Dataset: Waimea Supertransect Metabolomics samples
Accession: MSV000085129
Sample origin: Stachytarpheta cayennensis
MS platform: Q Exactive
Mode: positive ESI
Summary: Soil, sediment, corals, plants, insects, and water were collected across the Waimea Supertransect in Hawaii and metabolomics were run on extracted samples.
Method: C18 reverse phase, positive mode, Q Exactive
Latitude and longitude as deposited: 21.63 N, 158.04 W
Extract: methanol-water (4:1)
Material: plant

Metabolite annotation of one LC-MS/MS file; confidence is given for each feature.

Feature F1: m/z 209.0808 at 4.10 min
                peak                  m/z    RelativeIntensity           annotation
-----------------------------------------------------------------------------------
                   1              84.9602                   13
                   2              91.0547                    5              C7H7+
                   3              93.0703                   14              C7H9+
                   4              95.0497                    3
                   5             105.0703                    4
                   6             107.0494                    4             C7H7O+
                   7             109.0651                    5             C7H9O+
                   8             121.0649                   24 C8H9O+ (C3H4O3 lost)
                   9             131.0492                   17 C9H7O+ (C2H6O3 lost)
                  10             133.0648                    4
                  11             134.0361                    3
                  12             135.0440                   12 C8H7O2+ (C3H6O2 lost)
                  13             149.0596                  100 C9H9O2+ (C2H4O2 lost)
                  14             159.0439                   12 C10H7O2+ (CH6O2 lost)
                  15             177.0545                   93 C10H9O3+ (CH4O lost)
                  16             191.0702                   15 C11H11O3+ (H2O lost)
                  17             195.0651                   35 C10H11O4+ (CH2 lost)
                  18             209.0807                   16 C11H13O4+ precursor
ID: Composition C11H13O4+; not identified further.

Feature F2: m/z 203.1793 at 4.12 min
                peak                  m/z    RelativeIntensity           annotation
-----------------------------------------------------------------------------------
                   1              79.0548                    4              C6H7+
                   2              81.0704                   29              C6H9+
                   3              83.0860                    2
                   4              91.0547                    5              C7H7+
                   5              93.0703                   12              C7H9+
                   6              95.0860                   50             C7H11+
                   7             105.0702                   27 C8H9+ (C7H14 lost)
                   8             107.0858                   31 C8H11+ (C7H12 lost)
                   9             109.1015                   44 C8H13+ (C7H10 lost)
                  10             119.0857                   24 C9H11+ (C6H12 lost)
                  11             121.1013                   15 C9H13+ (C6H10 lost)
                  12             123.1169                    7 C9H15+ (C6H8 lost)
                  13             133.1012                   20 C10H13+ (C5H10 lost)
                  14             135.1168                    4 C10H15+ (C5H8 lost)
                  15             147.1167                   51 C11H15+ (C4H8 lost)
                  16             161.1323                   17 C12H17+ (C3H6 lost)
                  17             175.1480                   11 C13H19+ (C2H4 lost)
                  18             203.1793                  100  C15H23+ precursor
ID: Composition C15H23+; not identified further.

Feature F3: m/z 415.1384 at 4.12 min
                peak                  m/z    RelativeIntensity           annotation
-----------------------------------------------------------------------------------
                   1             119.0856                    3
                   2             131.0490                    4             C9H7O+
                   3             147.0439                    3
                   4             159.0441                   35           C10H7O2+
                   5             175.0388                    6           C10H7O3+
                   6             189.0545                   21           C11H9O3+
                   7             190.0623                    9
                   8             191.0702                  100          C11H11O3+
                   9             207.0651                    5          C11H11O4+
                  10             365.1015                   13 C21H17O6+ (CH6O2 lost)
                  11             397.1276                   18 C22H21O7+ (H2O lost)
                  12             415.1374                    6 C22H23O8+ precursor
ID: Composition C22H23O8+; not identified further.

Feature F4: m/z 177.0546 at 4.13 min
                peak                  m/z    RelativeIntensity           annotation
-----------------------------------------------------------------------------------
                   1              91.0547                   17 C7H7+ (C3H2O3 lost)
                   2              93.0703                   48  C7H9+ (C3O3 lost)
                   3              95.0496                    8 C6H7O+ (C4H2O2 lost)
                   4             103.0545                    4
                   5             105.0702                    5  C8H9+ (C2O3 lost)
                   6             121.0649                   27 C8H9O+ (C2O2 lost)
                   7             128.9509                    8
                   8             131.0492                    5 C9H7O+ (CH2O2 lost)
                   9             145.0283                    3
                  10             149.0597                  100  C9H9O2+ (CO lost)
                  11             159.0441                    3
                  12             177.0545                   40 C10H9O3+ precursor
ID: Composition C10H9O3+; not identified further.

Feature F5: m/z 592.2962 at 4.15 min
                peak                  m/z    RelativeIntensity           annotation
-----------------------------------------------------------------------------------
                   1              79.0548                    5              C6H7+
                   2              81.0704                   33              C6H9+
                   3              85.0291                    5            C4H5O2+
                   4              91.0547                    5              C7H7+
                   5              93.0703                   16              C7H9+
                   6              95.0860                   50             C7H11+
                   7             105.0702                   28              C8H9+
                   8             107.0858                   51             C8H11+
                   9             109.1015                   43             C8H13+
                  10             119.0856                   30             C9H11+
                  11             121.1013                   17             C9H13+
                  12             123.1169                   14             C9H15+
                  13             133.1012                   26            C10H13+
                  14             135.1167                   15            C10H15+
                  15             145.0500                    5            C6H9O4+
                  16             145.1013                    4
                  17             147.1167                   51            C11H15+
                  18             151.1123                    3
                  19             161.1323                   23            C12H17+
                  20             163.0601                    3
                  21             163.1479                   20            C12H19+
                  22             175.0237                    4
                  23             175.1479                   12            C13H19+
                  24             203.1793                  100            C15H23+
                  25             221.1902                    5           C15H25O+
ID: Ion C27H46NO13+, likely [M+NH4]+ of C27H42O13; structure open.

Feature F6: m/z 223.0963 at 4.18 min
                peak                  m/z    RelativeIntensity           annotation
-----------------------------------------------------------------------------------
                   1              91.0547                    3
                   2             103.0546                   13              C8H7+
                   3             123.0806                    6            C8H11O+
                   4             131.0492                   70 C9H7O+ (C3H8O3 lost)
                   5             159.0440                   41 C10H7O2+ (C2H8O2 lost)
                   6             163.0753                    6 C10H11O2+ (C2H4O2 lost)
                   7             177.0545                  100 C10H9O3+ (C2H6O lost)
                   8             190.0625                    5
                   9             191.0702                   60 C11H11O3+ (CH4O lost)
                  10             223.0963                   19 C12H15O4+ precursor
ID: Composition C12H15O4+; not identified further.

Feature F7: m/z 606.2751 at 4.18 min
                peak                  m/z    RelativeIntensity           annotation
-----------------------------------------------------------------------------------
                   1              79.0548                    8              C6H7+
                   2              81.0705                   42              C6H9+
                   3              85.0289                    7            C4H5O2+
                   4              91.0548                    9              C7H7+
                   5              93.0703                   37              C7H9+
                   6              95.0860                   67             C7H11+
                   7             105.0702                   42              C8H9+
                   8             107.0858                   75             C8H11+
                   9             109.1015                   64             C8H13+
                  10             119.0857                   43             C9H11+
                  11             121.1012                   23             C9H13+
                  12             123.1172                   14             C9H15+
                  13             133.1013                   42            C10H13+
                  14             135.1169                   30            C10H15+
                  15             147.0445                    7            C9H7O2+
                  16             147.1167                   71            C11H15+
                  17             159.1175                    3
                  18             161.1324                   29            C12H17+
                  19             163.1478                   17            C12H19+
                  20             175.0237                    4            C6H7O6+
                  21             175.1479                   14            C13H19+
                  22             203.1794                  100            C15H23+
                  23             221.1905                    4
ID: Ion C27H44NO14+, likely [M+NH4]+ of C27H40O14; structure open.

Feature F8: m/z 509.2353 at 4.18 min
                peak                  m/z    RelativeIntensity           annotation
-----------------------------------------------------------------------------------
                   1              95.0859                    4
                   2             201.0365                    4         C6H10NaO6+
                   3             203.0528                    5         C6H12NaO6+
                   4             243.0467                   13         C8H12NaO7+
                   5             245.0627                   28         C8H14NaO7+
                   6             261.1829                    8        C15H26NaO2+
                   7             287.0371                   68         C9H12NaO9+
                   8             289.0527                  100         C9H14NaO9+
                   9             447.2367                   13 C23H36NaO7+ (CH2O3 lost)
                  10             465.2469                   17 C23H38NaO8+ (CO2 lost)
                  11             491.2247                   92 C24H36NaO9+ (H2O lost)
                  12             509.2343                   53 C24H38NaO10+ precursor
ID: Ion C24H38NaO10+, likely [M+Na]+ of C24H38O10; structure open.
